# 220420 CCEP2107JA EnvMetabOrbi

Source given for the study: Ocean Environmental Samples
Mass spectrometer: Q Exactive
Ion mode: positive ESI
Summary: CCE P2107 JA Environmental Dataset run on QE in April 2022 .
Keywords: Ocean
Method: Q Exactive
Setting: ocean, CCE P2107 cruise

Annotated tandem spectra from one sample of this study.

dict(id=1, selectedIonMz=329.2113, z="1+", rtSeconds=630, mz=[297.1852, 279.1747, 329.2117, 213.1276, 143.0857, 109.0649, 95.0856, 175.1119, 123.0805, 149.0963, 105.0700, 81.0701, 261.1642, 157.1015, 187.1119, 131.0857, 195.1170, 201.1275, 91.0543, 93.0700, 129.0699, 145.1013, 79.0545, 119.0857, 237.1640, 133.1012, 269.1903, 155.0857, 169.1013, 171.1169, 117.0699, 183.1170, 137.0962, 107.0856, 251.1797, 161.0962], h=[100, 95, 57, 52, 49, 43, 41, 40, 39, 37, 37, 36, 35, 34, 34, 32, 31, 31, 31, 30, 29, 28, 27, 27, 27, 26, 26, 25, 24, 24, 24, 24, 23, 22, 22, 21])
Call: Ion formula C21H29O3+; adduct and structure open.
Assigned peaks: 79.0545 C6H7+; 81.0701 C6H9+; 91.0543 C7H7+; 93.0700 C7H9+; 95.0856 C7H11+; 105.0700 C8H9+; 107.0856 C8H11+; 109.0649 C7H9O+; 117.0699 C9H9+; 119.0857 C9H11+; 123.0805 C8H11O+; 129.0699 C10H9+; 131.0857 C10H11+ (loss of C11H18O3); 133.1012 C10H13+ (loss of C11H16O3); 137.0962 C9H13O+ (loss of C12H16O2); 143.0857 C11H11+ (loss of C10H18O3); 145.1013 C11H13+ (loss of C10H16O3); 149.0963 C10H13O+ (loss of C11H16O2); 155.0857 C12H11+ (loss of C9H18O3); 157.1015 C12H13+ (loss of C9H16O3); 161.0962 C11H13O+ (loss of C10H16O2); 169.1013 C13H13+ (loss of C8H16O3); 171.1169 C13H15+ (loss of C8H14O3); 175.1119 C12H15O+ (loss of C9H14O2); 183.1170 C14H15+ (loss of C7H14O3); 187.1119 C13H15O+ (loss of C8H14O2); 195.1170 C15H15+ (loss of C6H14O3); 201.1275 C14H17O+ (loss of C7H12O2); 213.1276 C15H17O+ (loss of C6H12O2); 237.1640 C18H21+ (loss of C3H8O3); 251.1797 C19H23+ (loss of C2H6O3); 261.1642 C20H21+ (loss of CH8O3); 269.1903 C19H25O+ (loss of C2H4O2); 279.1747 C20H23O+ (loss of CH6O2); 297.1852 C20H25O2+ (loss of CH4O); 329.2117 C21H29O3+ (precursor)

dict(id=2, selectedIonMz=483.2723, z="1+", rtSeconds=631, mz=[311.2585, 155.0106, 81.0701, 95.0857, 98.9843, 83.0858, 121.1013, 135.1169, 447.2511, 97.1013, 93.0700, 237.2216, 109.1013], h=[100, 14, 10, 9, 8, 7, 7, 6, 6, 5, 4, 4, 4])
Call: C22H44O9P+; most likely C22H43O9P as [M+H]+. No structure assigned. Likely class: Glycerophospholipids.
Assigned peaks: 81.0701 C6H9+; 83.0858 C6H11+; 93.0700 C7H9+; 95.0857 C7H11+; 97.1013 C7H13+; 98.9843 H4O4P+; 109.1013 C8H13+; 121.1013 C9H13+; 135.1169 C10H15+; 155.0106 C3H8O5P+; 237.2216 C16H29O+; 311.2585 C19H35O3+ (loss of C3H9O6P); 447.2511 C22H40O7P+ (loss of 2 H2O)

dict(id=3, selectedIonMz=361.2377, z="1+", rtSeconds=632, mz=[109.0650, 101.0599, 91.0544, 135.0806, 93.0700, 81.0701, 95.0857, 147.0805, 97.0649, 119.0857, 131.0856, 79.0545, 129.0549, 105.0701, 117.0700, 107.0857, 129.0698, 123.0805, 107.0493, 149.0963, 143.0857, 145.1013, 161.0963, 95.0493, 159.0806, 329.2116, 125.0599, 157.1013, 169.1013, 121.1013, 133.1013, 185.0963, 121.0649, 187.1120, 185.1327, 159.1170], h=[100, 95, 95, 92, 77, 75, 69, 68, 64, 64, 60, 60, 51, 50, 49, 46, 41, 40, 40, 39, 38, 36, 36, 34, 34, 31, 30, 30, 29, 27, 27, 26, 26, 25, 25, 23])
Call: Ion formula C22H33O4+; adduct and structure open.
Assigned peaks: 79.0545 C6H7+; 81.0701 C6H9+; 91.0544 C7H7+; 93.0700 C7H9+; 95.0493 C6H7O+; 95.0857 C7H11+; 97.0649 C6H9O+; 101.0599 C5H9O2+; 105.0701 C8H9+; 107.0493 C7H7O+; 107.0857 C8H11+; 109.0650 C7H9O+; 117.0700 C9H9+; 119.0857 C9H11+; 121.0649 C8H9O+; 121.1013 C9H13+; 123.0805 C8H11O+; 125.0599 C7H9O2+; 129.0549 C6H9O3+; 129.0698 C10H9+; 131.0856 C10H11+; 133.1013 C10H13+; 135.0806 C9H11O+; 143.0857 C11H11+; 145.1013 C11H13+; 147.0805 C10H11O+; 149.0963 C10H13O+; 157.1013 C12H13+; 159.0806 C11H11O+; 159.1170 C12H15+; 161.0963 C11H13O+; 169.1013 C13H13+ (loss of C9H20O4); 185.0963 C13H13O+ (loss of C9H20O3); 185.1327 C14H17+ (loss of C8H16O4); 187.1120 C13H15O+ (loss of C9H18O3); 329.2116 C21H29O3+ (loss of CH4O)

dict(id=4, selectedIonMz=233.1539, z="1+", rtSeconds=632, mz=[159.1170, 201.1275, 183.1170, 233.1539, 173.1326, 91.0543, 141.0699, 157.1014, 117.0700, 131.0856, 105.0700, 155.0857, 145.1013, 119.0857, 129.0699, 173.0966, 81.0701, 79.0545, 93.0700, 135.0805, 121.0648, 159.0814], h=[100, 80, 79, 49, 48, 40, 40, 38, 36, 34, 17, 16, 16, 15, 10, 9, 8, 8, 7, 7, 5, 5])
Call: Ion formula C15H21O2+; adduct and structure open. Possibly formed in the source.
Assigned peaks: 79.0545 C6H7+ (loss of C9H14O2); 81.0701 C6H9+ (loss of C9H12O2); 91.0543 C7H7+ (loss of C8H14O2); 93.0700 C7H9+ (loss of C8H12O2); 105.0700 C8H9+ (loss of C7H12O2); 117.0700 C9H9+ (loss of C6H12O2); 119.0857 C9H11+ (loss of C6H10O2); 121.0648 C8H9O+ (loss of C7H12O); 129.0699 C10H9+ (loss of C5H12O2); 131.0856 C10H11+ (loss of C5H10O2); 135.0805 C9H11O+ (loss of C6H10O); 145.1013 C11H13+ (loss of C4H8O2); 155.0857 C12H11+ (loss of C3H10O2); 157.1014 C12H13+ (loss of C3H8O2); 159.0814 C11H11O+ (loss of C4H10O); 159.1170 C12H15+ (loss of C3H6O2); 173.0966 C12H13O+ (loss of C3H8O); 173.1326 C13H17+ (loss of C2H4O2); 183.1170 C14H15+ (loss of CH6O2); 201.1275 C14H17O+ (loss of CH4O); 233.1539 C15H21O2+ (precursor)

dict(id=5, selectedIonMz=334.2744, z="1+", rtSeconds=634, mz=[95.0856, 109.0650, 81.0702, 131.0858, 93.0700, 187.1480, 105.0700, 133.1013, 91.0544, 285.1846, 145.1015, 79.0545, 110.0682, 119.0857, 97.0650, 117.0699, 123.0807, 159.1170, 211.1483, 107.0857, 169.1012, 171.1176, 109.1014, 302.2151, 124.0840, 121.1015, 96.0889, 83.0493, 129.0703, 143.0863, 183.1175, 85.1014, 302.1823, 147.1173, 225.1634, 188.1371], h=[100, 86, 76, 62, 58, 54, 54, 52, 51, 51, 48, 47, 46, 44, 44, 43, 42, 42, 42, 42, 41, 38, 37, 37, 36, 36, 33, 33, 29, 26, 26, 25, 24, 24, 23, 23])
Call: C21H36NO2+; most likely C21H32O2 as [M+NH4]+. No structure assigned.
Assigned peaks: 79.0545 C6H7+; 81.0702 C6H9+; 83.0493 C5H7O+; 85.1014 C6H13+; 91.0544 C7H7+; 93.0700 C7H9+; 95.0856 C7H11+; 97.0650 C6H9O+; 105.0700 C8H9+; 107.0857 C8H11+; 109.0650 C7H9O+; 109.1014 C8H13+; 117.0699 C9H9+; 119.0857 C9H11+; 121.1015 C9H13+; 123.0807 C8H11O+; 129.0703 C10H9+; 131.0858 C10H11+; 133.1013 C10H13+; 143.0863 C11H11+ (loss of C10H25NO2); 145.1015 C11H13+ (loss of C10H23NO2); 147.1173 C11H15+ (loss of C10H21NO2); 159.1170 C12H15+ (loss of C9H21NO2); 169.1012 C13H13+ (loss of C8H23NO2); 171.1176 C13H15+ (loss of C8H21NO2); 183.1175 C14H15+ (loss of C7H21NO2); 187.1480 C14H19+ (loss of C7H17NO2)

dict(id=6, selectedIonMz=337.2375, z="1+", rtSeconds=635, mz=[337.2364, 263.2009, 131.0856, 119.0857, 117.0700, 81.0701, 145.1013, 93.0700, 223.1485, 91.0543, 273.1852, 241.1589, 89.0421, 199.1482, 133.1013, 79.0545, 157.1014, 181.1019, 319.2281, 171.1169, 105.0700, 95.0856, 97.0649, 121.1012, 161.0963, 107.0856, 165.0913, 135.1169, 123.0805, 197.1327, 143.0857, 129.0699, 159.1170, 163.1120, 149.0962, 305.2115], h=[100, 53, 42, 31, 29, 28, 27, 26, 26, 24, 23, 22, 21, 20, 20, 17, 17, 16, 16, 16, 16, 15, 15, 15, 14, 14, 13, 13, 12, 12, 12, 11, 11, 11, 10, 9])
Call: Ion formula C20H33O4+; adduct and structure open.
Assigned peaks: 79.0545 C6H7+; 81.0701 C6H9+; 91.0543 C7H7+; 93.0700 C7H9+; 95.0856 C7H11+; 97.0649 C6H9O+; 105.0700 C8H9+; 107.0856 C8H11+; 117.0700 C9H9+; 119.0857 C9H11+; 121.1012 C9H13+; 123.0805 C8H11O+; 129.0699 C10H9+; 131.0856 C10H11+; 133.1013 C10H13+; 135.1169 C10H15+; 143.0857 C11H11+ (loss of C9H22O4); 145.1013 C11H13+ (loss of C9H20O4); 149.0962 C10H13O+ (loss of C10H20O3); 157.1014 C12H13+ (loss of C8H20O4); 159.1170 C12H15+ (loss of C8H18O4); 161.0963 C11H13O+ (loss of C9H20O3); 163.1120 C11H15O+ (loss of C9H18O3); 165.0913 C10H13O2+ (loss of C10H20O2); 171.1169 C13H15+ (loss of C7H18O4); 181.1019 C14H13+ (loss of C6H20O4); 223.1485 C17H19+ (loss of C3H14O4); 241.1589 C17H21O+ (loss of C3H12O3); 263.2009 C17H27O2+ (loss of C3H6O2); 273.1852 C18H25O2+ (loss of C2H8O2); 305.2115 C19H29O3+ (loss of CH4O); 319.2281 C20H31O3+ (loss of H2O); 337.2364 C20H33O4+ (precursor)

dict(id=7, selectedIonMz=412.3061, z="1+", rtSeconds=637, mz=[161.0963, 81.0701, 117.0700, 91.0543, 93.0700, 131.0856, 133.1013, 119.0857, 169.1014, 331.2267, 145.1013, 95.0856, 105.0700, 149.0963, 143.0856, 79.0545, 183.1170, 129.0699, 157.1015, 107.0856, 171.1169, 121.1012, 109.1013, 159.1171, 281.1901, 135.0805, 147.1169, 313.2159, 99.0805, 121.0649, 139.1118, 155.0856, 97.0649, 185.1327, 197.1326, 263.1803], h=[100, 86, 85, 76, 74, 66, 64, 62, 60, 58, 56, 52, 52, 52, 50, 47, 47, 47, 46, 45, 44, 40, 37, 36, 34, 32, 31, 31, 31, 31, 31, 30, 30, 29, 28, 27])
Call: Ion formula C23H42NO5+; adduct and structure open.
Assigned peaks: 79.0545 C6H7+; 81.0701 C6H9+; 91.0543 C7H7+; 93.0700 C7H9+; 95.0856 C7H11+; 97.0649 C6H9O+; 99.0805 C6H11O+; 105.0700 C8H9+; 107.0856 C8H11+; 109.1013 C8H13+; 117.0700 C9H9+; 119.0857 C9H11+; 121.0649 C8H9O+; 121.1012 C9H13+; 129.0699 C10H9+; 131.0856 C10H11+; 133.1013 C10H13+; 135.0805 C9H11O+; 139.1118 C9H15O+; 143.0856 C11H11+; 145.1013 C11H13+; 147.1169 C11H15+; 149.0963 C10H13O+; 155.0856 C12H11+; 157.1015 C12H13+; 159.1171 C12H15+; 161.0963 C11H13O+; 169.1014 C13H13+; 171.1169 C13H15+; 183.1170 C14H15+; 185.1327 C14H17+; 197.1326 C15H17+; 281.1901 C20H25O+ (loss of C3H17NO4); 313.2159 C21H29O2+ (loss of C2H13NO3); 331.2267 C21H31O3+ (loss of C2H11NO2)

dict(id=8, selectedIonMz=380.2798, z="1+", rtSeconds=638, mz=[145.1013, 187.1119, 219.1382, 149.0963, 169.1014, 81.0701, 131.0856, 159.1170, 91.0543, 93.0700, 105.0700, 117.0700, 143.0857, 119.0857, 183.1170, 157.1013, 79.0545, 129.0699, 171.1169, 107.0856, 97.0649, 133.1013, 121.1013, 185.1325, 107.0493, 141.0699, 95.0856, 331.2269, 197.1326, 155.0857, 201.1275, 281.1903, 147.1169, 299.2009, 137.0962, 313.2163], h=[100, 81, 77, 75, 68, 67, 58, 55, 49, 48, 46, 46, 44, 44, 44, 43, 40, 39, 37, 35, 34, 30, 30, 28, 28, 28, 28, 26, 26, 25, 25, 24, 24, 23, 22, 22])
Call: C22H38NO4+; most likely C22H34O4 as [M+NH4]+. No structure assigned.
Assigned peaks: 79.0545 C6H7+; 81.0701 C6H9+; 91.0543 C7H7+; 93.0700 C7H9+; 95.0856 C7H11+; 97.0649 C6H9O+; 105.0700 C8H9+; 107.0493 C7H7O+; 107.0856 C8H11+; 117.0700 C9H9+; 119.0857 C9H11+; 121.1013 C9H13+; 129.0699 C10H9+; 131.0856 C10H11+; 133.1013 C10H13+; 137.0962 C9H13O+; 141.0699 C11H9+; 143.0857 C11H11+; 145.1013 C11H13+; 147.1169 C11H15+; 149.0963 C10H13O+; 155.0857 C12H11+; 157.1013 C12H13+; 159.1170 C12H15+; 169.1014 C13H13+; 171.1169 C13H15+; 183.1170 C14H15+ (loss of C8H23NO4); 185.1325 C14H17+ (loss of C8H21NO4); 187.1119 C13H15O+ (loss of C9H23NO3); 197.1326 C15H17+ (loss of C7H21NO4); 201.1275 C14H17O+ (loss of C8H21NO3); 219.1382 C14H19O2+ (loss of C8H19NO2); 281.1903 C20H25O+ (loss of C2H13NO3); 299.2009 C20H27O2+ (loss of C2H11NO2); 313.2163 C21H29O2+ (loss of CH9NO2); 331.2269 C21H31O3+ (loss of CH7NO)

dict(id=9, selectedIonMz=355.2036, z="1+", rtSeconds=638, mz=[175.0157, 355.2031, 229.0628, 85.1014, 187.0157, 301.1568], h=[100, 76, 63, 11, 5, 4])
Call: C19H32O4P+; most likely C19H31O4P as [M+H]+. No structure assigned. Likely class: Organic phosphoric acids and derivatives.
Assigned peaks: 85.1014 C6H13+; 175.0157 C6H8O4P+ (loss of C13H24); 187.0157 C7H8O4P+ (loss of C12H24); 229.0628 C10H14O4P+ (loss of C9H18); 301.1568 C15H26O4P+ (loss of C4H6); 355.2031 C19H32O4P+ (precursor)

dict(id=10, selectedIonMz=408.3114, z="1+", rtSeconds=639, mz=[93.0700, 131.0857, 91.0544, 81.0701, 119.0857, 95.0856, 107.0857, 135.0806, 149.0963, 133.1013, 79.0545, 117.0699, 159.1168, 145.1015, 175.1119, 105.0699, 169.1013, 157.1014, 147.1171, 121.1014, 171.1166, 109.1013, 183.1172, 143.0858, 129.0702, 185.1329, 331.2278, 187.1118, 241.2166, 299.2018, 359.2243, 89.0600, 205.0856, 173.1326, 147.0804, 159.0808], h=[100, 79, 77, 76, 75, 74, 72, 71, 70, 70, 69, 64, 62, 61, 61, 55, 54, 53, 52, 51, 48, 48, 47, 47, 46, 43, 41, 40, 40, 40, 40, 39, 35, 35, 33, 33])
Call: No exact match. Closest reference: 7-hydroxy-1,4a-dimethyl-9-oxo-7-propan-2-yl-2,3,4,4b,5,6,10,10a-octahydrophenanthrene-1-carboxylic acid, CC(C)C1(O)C=C2C(=O)CC3C(C)(C(=O)O)CCCC3(C)C2CC1 ([M+NH4]+ 352.2482), shifted by +56.0626 (+C4H8). 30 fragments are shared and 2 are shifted. Ion C24H42NO4+, neutral C24H38O4. The scaffold is a hypothesis.
Assigned peaks: 79.0545 C6H7+; 81.0701 C6H9+; 91.0544 C7H7+; 93.0700 C7H9+; 95.0856 C7H11+; 105.0699 C8H9+; 107.0857 C8H11+; 109.1013 C8H13+; 117.0699 C9H9+; 119.0857 C9H11+; 121.1014 C9H13+; 129.0702 C10H9+; 131.0857 C10H11+; 133.1013 C10H13+; 135.0806 C9H11O+; 143.0858 C11H11+; 145.1015 C11H13+; 147.0804 C10H11O+; 147.1171 C11H15+; 149.0963 C10H13O+; 157.1014 C12H13+; 159.1168 C12H15+; 169.1013 C13H13+; 171.1166 C13H15+; 173.1326 C13H17+; 175.1119 C12H15O+; 183.1172 C14H15+; 185.1329 C14H17+

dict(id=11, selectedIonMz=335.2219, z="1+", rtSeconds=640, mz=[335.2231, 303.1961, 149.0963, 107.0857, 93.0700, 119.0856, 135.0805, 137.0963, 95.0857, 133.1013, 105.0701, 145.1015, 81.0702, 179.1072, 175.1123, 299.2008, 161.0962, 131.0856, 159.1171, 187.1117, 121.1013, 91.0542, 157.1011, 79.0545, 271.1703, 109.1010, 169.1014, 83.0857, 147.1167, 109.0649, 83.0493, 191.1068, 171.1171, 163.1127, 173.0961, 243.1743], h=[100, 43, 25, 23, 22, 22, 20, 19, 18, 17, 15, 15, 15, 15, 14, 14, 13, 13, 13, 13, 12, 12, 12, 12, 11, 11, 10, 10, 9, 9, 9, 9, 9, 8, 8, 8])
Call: Ion formula C20H31O4+; adduct and structure open.
Assigned peaks: 79.0545 C6H7+; 81.0702 C6H9+; 83.0493 C5H7O+; 83.0857 C6H11+; 91.0542 C7H7+; 93.0700 C7H9+; 95.0857 C7H11+; 105.0701 C8H9+; 107.0857 C8H11+; 109.0649 C7H9O+; 109.1010 C8H13+; 119.0856 C9H11+; 121.1013 C9H13+; 131.0856 C10H11+; 133.1013 C10H13+; 135.0805 C9H11O+; 137.0963 C9H13O+ (loss of C11H18O3); 145.1015 C11H13+ (loss of C9H18O4); 147.1167 C11H15+ (loss of C9H16O4); 149.0963 C10H13O+ (loss of C10H18O3); 157.1011 C12H13+ (loss of C8H18O4); 159.1171 C12H15+ (loss of C8H16O4); 161.0962 C11H13O+ (loss of C9H18O3); 163.1127 C11H15O+ (loss of C9H16O3); 169.1014 C13H13+ (loss of C7H18O4); 171.1171 C13H15+ (loss of C7H16O4); 173.0961 C12H13O+ (loss of C8H18O3); 175.1123 C12H15O+ (loss of C8H16O3); 179.1072 C11H15O2+ (loss of C9H16O2); 187.1117 C13H15O+ (loss of C7H16O3); 191.1068 C12H15O2+ (loss of C8H16O2); 243.1743 C17H23O+ (loss of C3H8O3); 271.1703 C18H23O2+ (loss of C2H8O2); 299.2008 C20H27O2+ (loss of 2 H2O); 303.1961 C19H27O3+ (loss of CH4O); 335.2231 C20H31O4+ (precursor)

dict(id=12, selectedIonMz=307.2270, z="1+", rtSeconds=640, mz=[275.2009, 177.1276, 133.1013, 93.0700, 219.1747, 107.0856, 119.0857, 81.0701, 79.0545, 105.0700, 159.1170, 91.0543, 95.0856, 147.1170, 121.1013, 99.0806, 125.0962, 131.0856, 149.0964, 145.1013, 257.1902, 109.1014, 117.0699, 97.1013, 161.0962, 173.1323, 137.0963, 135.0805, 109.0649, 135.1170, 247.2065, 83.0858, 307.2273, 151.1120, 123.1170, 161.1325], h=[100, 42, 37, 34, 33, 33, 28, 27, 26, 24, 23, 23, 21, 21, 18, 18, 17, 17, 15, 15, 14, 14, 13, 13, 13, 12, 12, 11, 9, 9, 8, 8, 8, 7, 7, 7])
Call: Ion formula C19H31O3+; adduct and structure open.
Assigned peaks: 79.0545 C6H7+; 81.0701 C6H9+; 83.0858 C6H11+; 91.0543 C7H7+; 93.0700 C7H9+; 95.0856 C7H11+; 97.1013 C7H13+; 99.0806 C6H11O+; 105.0700 C8H9+; 107.0856 C8H11+; 109.0649 C7H9O+ (loss of C12H22O2); 109.1014 C8H13+ (loss of C11H18O3); 117.0699 C9H9+ (loss of C10H22O3); 119.0857 C9H11+ (loss of C10H20O3); 121.1013 C9H13+ (loss of C10H18O3); 123.1170 C9H15+ (loss of C10H16O3); 125.0962 C8H13O+ (loss of C11H18O2); 131.0856 C10H11+ (loss of C9H20O3); 133.1013 C10H13+ (loss of C9H18O3); 135.0805 C9H11O+ (loss of C10H20O2); 135.1170 C10H15+ (loss of C9H16O3); 137.0963 C9H13O+ (loss of C10H18O2); 145.1013 C11H13+ (loss of C8H18O3); 147.1170 C11H15+ (loss of C8H16O3); 149.0964 C10H13O+ (loss of C9H18O2); 151.1120 C10H15O+ (loss of C9H16O2); 159.1170 C12H15+ (loss of C7H16O3); 161.0962 C11H13O+ (loss of C8H18O2); 161.1325 C12H17+ (loss of C7H14O3); 173.1323 C13H17+ (loss of C6H14O3); 177.1276 C12H17O+ (loss of C7H14O2); 219.1747 C15H23O+ (loss of C4H8O2); 247.2065 C17H27O+ (loss of C2H4O2); 257.1902 C18H25O+ (loss of CH6O2); 275.2009 C18H27O2+ (loss of CH4O); 307.2273 C19H31O3+ (precursor)

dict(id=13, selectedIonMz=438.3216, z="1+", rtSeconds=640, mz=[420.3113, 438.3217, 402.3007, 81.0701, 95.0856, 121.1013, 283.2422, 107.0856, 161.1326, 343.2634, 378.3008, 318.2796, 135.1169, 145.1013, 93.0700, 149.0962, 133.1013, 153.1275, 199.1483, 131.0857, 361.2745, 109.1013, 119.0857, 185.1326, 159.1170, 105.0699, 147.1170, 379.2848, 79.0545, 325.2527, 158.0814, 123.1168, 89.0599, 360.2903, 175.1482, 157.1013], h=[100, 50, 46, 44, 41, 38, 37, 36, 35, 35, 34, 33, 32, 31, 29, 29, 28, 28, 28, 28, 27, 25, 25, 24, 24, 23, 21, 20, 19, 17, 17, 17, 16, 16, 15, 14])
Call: Ion formula C25H44NO5+; adduct and structure open.
Assigned peaks: 79.0545 C6H7+; 81.0701 C6H9+; 93.0700 C7H9+; 95.0856 C7H11+; 105.0699 C8H9+; 107.0856 C8H11+; 109.1013 C8H13+; 119.0857 C9H11+; 121.1013 C9H13+; 123.1168 C9H15+; 131.0857 C10H11+; 133.1013 C10H13+; 135.1169 C10H15+; 145.1013 C11H13+; 147.1170 C11H15+; 149.0962 C10H13O+; 153.1275 C10H17O+; 157.1013 C12H13+; 158.0814 C7H12NO3+; 159.1170 C12H15+; 161.1326 C12H17+; 175.1482 C13H19+; 185.1326 C14H17+; 199.1483 C15H19+; 318.2796 C21H36NO+ (loss of C4H8O4); 325.2527 C23H33O+ (loss of C2H11NO4); 343.2634 C23H35O2+ (loss of C2H9NO3); 360.2903 C23H38NO2+ (loss of C2H6O3); 361.2745 C23H37O3+ (loss of C2H7NO2); 378.3008 C23H40NO3+ (loss of C2H4O2); 379.2848 C23H39O4+ (loss of C2H5NO); 402.3007 C25H40NO3+ (loss of 2 H2O); 420.3113 C25H42NO4+ (loss of H2O); 438.3217 C25H44NO5+ (precursor)

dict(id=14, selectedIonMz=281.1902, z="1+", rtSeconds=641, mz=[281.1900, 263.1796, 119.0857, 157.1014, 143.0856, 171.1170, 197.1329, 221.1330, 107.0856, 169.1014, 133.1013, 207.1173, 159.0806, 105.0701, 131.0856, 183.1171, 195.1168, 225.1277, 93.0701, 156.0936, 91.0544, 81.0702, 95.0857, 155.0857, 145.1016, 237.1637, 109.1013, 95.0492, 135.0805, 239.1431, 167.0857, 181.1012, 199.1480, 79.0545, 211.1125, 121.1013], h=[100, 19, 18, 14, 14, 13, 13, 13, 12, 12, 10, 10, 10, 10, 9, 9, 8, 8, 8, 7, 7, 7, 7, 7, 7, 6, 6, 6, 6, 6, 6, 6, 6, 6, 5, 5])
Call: Ion formula C20H25O+; adduct and structure open.
Assigned peaks: 79.0545 C6H7+; 81.0702 C6H9+; 91.0544 C7H7+ (loss of C13H18O); 93.0701 C7H9+ (loss of C13H16O); 95.0492 C6H7O+ (loss of C14H18); 95.0857 C7H11+ (loss of C13H14O); 105.0701 C8H9+ (loss of C12H16O); 107.0856 C8H11+ (loss of C12H14O); 109.1013 C8H13+ (loss of C12H12O); 119.0857 C9H11+ (loss of C11H14O); 121.1013 C9H13+ (loss of C11H12O); 131.0856 C10H11+ (loss of C10H14O); 133.1013 C10H13+ (loss of C10H12O); 135.0805 C9H11O+ (loss of C11H14); 143.0856 C11H11+ (loss of C9H14O); 145.1016 C11H13+ (loss of C9H12O); 155.0857 C12H11+ (loss of C8H14O); 156.0936 C12H12+•; 157.1014 C12H13+ (loss of C8H12O); 159.0806 C11H11O+ (loss of C9H14); 167.0857 C13H11+ (loss of C7H14O); 169.1014 C13H13+ (loss of C7H12O); 171.1170 C13H15+ (loss of C7H10O); 181.1012 C14H13+ (loss of C6H12O); 183.1171 C14H15+ (loss of C6H10O); 195.1168 C15H15+ (loss of C5H10O); 197.1329 C15H17+ (loss of C5H8O); 199.1480 C15H19+ (loss of C5H6O); 207.1173 C16H15+ (loss of C4H10O); 211.1125 C15H15O+ (loss of C5H10); 221.1330 C17H17+ (loss of C3H8O); 225.1277 C16H17O+ (loss of C4H8); 237.1637 C18H21+ (loss of C2H4O); 239.1431 C17H19O+ (loss of C3H6); 263.1796 C20H23+ (loss of H2O); 281.1900 C20H25O+ (precursor)

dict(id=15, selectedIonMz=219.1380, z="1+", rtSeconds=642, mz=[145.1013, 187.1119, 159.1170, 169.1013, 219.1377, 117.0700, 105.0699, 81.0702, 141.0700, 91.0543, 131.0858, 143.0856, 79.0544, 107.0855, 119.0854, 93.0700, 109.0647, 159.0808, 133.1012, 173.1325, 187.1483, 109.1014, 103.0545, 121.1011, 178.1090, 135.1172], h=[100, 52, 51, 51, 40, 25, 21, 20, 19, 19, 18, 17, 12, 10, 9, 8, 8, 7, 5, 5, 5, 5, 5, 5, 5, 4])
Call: Ion formula C14H19O2+; adduct and structure open.
Assigned peaks: 79.0544 C6H7+ (loss of C8H12O2); 81.0702 C6H9+ (loss of C8H10O2); 91.0543 C7H7+ (loss of C7H12O2); 93.0700 C7H9+ (loss of C7H10O2); 103.0545 C8H7+ (loss of C6H12O2); 105.0699 C8H9+ (loss of C6H10O2); 107.0855 C8H11+ (loss of C6H8O2); 109.0647 C7H9O+ (loss of C7H10O); 109.1014 C8H13+ (loss of C6H6O2); 117.0700 C9H9+ (loss of C5H10O2); 119.0854 C9H11+ (loss of C5H8O2); 121.1011 C9H13+ (loss of C5H6O2); 131.0858 C10H11+ (loss of C4H8O2); 133.1012 C10H13+ (loss of C4H6O2); 135.1172 C10H15+ (loss of C4H4O2); 141.0700 C11H9+ (loss of C3H10O2); 143.0856 C11H11+ (loss of C3H8O2); 145.1013 C11H13+ (loss of C3H6O2); 159.0808 C11H11O+ (loss of C3H8O); 159.1170 C12H15+ (loss of C2H4O2); 169.1013 C13H13+ (loss of CH6O2); 173.1325 C13H17+ (loss of CH2O2); 187.1119 C13H15O+ (loss of CH4O); 219.1377 C14H19O2+ (precursor)

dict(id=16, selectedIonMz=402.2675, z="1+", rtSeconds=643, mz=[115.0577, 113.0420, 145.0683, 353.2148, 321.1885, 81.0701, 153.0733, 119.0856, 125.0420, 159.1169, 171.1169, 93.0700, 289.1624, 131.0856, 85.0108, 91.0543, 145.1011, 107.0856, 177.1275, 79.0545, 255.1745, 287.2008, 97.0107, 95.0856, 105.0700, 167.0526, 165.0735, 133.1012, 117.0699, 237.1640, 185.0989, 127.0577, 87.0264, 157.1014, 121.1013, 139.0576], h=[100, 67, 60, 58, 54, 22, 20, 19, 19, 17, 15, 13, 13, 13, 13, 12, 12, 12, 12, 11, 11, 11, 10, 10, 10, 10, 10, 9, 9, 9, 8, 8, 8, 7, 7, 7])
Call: Ion formula C21H40NO4S+; adduct and structure open.
Assigned peaks: 79.0545 C6H7+; 81.0701 C6H9+; 85.0108 C4H5S+; 87.0264 C4H7S+; 91.0543 C7H7+; 93.0700 C7H9+; 95.0856 C7H11+; 97.0107 C5H5S+; 105.0700 C8H9+; 107.0856 C8H11+; 113.0420 C6H9S+; 115.0577 C6H11S+; 117.0699 C9H9+; 119.0856 C9H11+; 121.1013 C9H13+; 125.0420 C7H9S+; 127.0577 C7H11S+; 131.0856 C10H11+; 133.1012 C10H13+; 139.0576 C8H11S+; 145.0683 C7H13OS+; 145.1011 C11H13+; 153.0733 C9H13S+; 157.1014 C12H13+; 159.1169 C12H15+; 165.0735 C10H13S+; 167.0526 C9H11OS+; 171.1169 C13H15+; 177.1275 C12H17O+; 185.0989 C10H17OS+; 237.1640 C18H21+ (loss of C3H19NO4S); 255.1745 C18H23O+ (loss of C3H17NO3S); 287.2008 C19H27O2+ (loss of C2H13NO2S); 289.1624 C18H25OS+ (loss of C3H15NO3); 321.1885 C19H29O2S+ (loss of C2H11NO2); 353.2148 C20H33O3S+ (loss of CH7NO)

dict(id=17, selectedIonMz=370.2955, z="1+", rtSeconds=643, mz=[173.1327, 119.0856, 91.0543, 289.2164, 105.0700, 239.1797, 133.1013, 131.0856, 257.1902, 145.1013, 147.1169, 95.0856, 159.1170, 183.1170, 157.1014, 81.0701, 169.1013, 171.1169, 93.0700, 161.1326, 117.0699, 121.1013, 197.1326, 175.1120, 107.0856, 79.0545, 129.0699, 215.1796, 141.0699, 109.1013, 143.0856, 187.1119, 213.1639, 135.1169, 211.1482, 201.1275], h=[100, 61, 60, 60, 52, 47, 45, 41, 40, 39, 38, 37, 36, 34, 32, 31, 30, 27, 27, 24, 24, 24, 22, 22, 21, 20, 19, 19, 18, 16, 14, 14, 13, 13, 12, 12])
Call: C21H40NO4+; most likely C21H36O4 as [M+NH4]+. No structure assigned.
Assigned peaks: 79.0545 C6H7+; 81.0701 C6H9+; 91.0543 C7H7+; 93.0700 C7H9+; 95.0856 C7H11+; 105.0700 C8H9+; 107.0856 C8H11+; 109.1013 C8H13+; 117.0699 C9H9+; 119.0856 C9H11+; 121.1013 C9H13+; 129.0699 C10H9+; 131.0856 C10H11+; 133.1013 C10H13+; 135.1169 C10H15+; 141.0699 C11H9+; 143.0856 C11H11+; 145.1013 C11H13+; 147.1169 C11H15+; 157.1014 C12H13+; 159.1170 C12H15+; 161.1326 C12H17+; 169.1013 C13H13+; 171.1169 C13H15+ (loss of C8H25NO4); 173.1327 C13H17+ (loss of C8H23NO4); 175.1120 C12H15O+ (loss of C9H25NO3); 183.1170 C14H15+ (loss of C7H25NO4); 187.1119 C13H15O+ (loss of C8H25NO3); 197.1326 C15H17+ (loss of C6H23NO4); 201.1275 C14H17O+ (loss of C7H23NO3); 239.1797 C18H23+ (loss of C3H17NO4); 257.1902 C18H25O+ (loss of C3H15NO3); 289.2164 C19H29O2+ (loss of C2H11NO2)

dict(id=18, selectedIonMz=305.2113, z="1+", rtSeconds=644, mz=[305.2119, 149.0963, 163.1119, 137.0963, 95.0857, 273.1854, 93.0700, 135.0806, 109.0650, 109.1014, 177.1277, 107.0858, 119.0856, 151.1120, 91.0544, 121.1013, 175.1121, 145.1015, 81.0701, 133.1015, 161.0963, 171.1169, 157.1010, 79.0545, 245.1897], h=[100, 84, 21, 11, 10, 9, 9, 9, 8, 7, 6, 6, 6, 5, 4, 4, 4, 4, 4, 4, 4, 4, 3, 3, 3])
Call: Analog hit: FA 18:3;O | [M+H-H2O]+ | delta +27.9949 | +CO. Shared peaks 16, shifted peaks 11. That gives C19H29O3+. The formula is firmer than the structure.
Assigned peaks: 79.0545 C6H7+; 81.0701 C6H9+; 91.0544 C7H7+; 93.0700 C7H9+; 95.0857 C7H11+; 107.0858 C8H11+ (loss of C11H18O3); 109.0650 C7H9O+ (loss of C12H20O2); 109.1014 C8H13+ (loss of C11H16O3); 119.0856 C9H11+ (loss of C10H18O3); 121.1013 C9H13+ (loss of C10H16O3); 133.1015 C10H13+ (loss of C9H16O3); 135.0806 C9H11O+ (loss of C10H18O2); 137.0963 C9H13O+ (loss of C10H16O2); 145.1015 C11H13+ (loss of C8H16O3); 149.0963 C10H13O+ (loss of C9H16O2); 151.1120 C10H15O+ (loss of C9H14O2); 161.0963 C11H13O+ (loss of C8H16O2); 163.1119 C11H15O+ (loss of C8H14O2); 171.1169 C13H15+ (loss of C6H14O3); 175.1121 C12H15O+ (loss of C7H14O2); 177.1277 C12H17O+ (loss of C7H12O2); 245.1897 C17H25O+ (loss of C2H4O2); 305.2119 C19H29O3+ (precursor)
